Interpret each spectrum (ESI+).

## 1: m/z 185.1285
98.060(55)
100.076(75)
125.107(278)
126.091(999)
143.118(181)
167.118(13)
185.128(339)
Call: Ion formula C9H17N2O2+; adduct and structure open. Confidence 1.00. Eluted at 2.7 min.
Peak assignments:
  98.060 C5H8NO+ loss of C4H9NO
  100.076 C5H10NO+ loss of C4H7NO
  125.107 C7H13N2+ loss of C2H4O2
  126.091 C7H12NO+ loss of C2H5NO
  143.118 C7H15N2O+ loss of C2H2O
  185.128 C9H17N2O2+ (precursor)

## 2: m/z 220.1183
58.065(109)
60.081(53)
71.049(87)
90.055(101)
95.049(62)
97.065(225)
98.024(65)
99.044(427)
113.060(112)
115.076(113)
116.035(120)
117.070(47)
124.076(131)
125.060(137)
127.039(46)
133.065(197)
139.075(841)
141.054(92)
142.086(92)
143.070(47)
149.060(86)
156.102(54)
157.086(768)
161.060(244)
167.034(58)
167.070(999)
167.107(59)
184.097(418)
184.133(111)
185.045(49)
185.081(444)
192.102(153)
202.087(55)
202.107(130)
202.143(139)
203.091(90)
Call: Likely formula C9H17NO5 ([M+H]+, ion C9H18NO5+). Confidence 0.95. Eluted at 2.7 min.
Peak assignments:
  58.065 C3H8N+
  60.081 C3H10N+
  71.049 C4H7O+
  90.055 C3H8NO2+
  95.049 C6H7O+
  97.065 C6H9O+
  98.024 C4H4NO2+
  99.044 C5H7O2+
  113.060 C6H9O2+
  115.076 C6H11O2+
  116.035 C4H6NO3+
  124.076 C7H10NO+ loss of C2H8O4
  125.060 C7H9O2+ loss of C2H9NO3
  127.039 C6H7O3+ loss of C3H11NO2
  139.075 C8H11O2+ loss of CH7NO3
  141.054 C7H9O3+ loss of C2H9NO2
  142.086 C7H12NO2+ loss of C2H6O3
  143.070 C7H11O3+ loss of C2H7NO2
  149.060 C9H9O2+ loss of H9NO3
  156.102 C8H14NO2+ loss of CH2O2 + H2O
  157.086 C8H13O3+ loss of CH5NO2
  167.070 C9H11O3+ loss of 2 H2O + NH3
  184.097 C9H14NO3+ loss of 2 H2O
  185.081 C9H13O4+ loss of H2O + NH3
  202.107 C9H16NO4+ loss of H2O
  203.091 C9H15O5+ loss of NH3

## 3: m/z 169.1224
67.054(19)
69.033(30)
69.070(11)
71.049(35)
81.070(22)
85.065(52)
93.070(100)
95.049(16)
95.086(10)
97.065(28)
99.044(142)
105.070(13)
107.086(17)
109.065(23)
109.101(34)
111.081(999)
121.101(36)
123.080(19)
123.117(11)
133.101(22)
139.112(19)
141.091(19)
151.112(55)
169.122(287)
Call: Ion formula C10H17O2+; adduct and structure open. Confidence 1.00. Eluted at 2.7 min.
Peak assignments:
  85.065 C5H9O+ loss of C5H8O
  93.070 C7H9+ loss of C3H8O2
  99.044 C5H7O2+ loss of C5H10
  111.081 C7H11O+ loss of C3H6O
  151.112 C10H15O+ loss of H2O
  169.122 C10H17O2+ (precursor)

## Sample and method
Species named by the depositors: Cyanobacteria
Acquired on: Q Exactive
Preparation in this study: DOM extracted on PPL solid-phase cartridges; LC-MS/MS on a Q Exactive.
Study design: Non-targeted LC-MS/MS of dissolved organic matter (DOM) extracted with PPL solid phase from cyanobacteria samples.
Extract: PPL solid phase extraction
Material: dissolved organic matter PPL extract
Dataset: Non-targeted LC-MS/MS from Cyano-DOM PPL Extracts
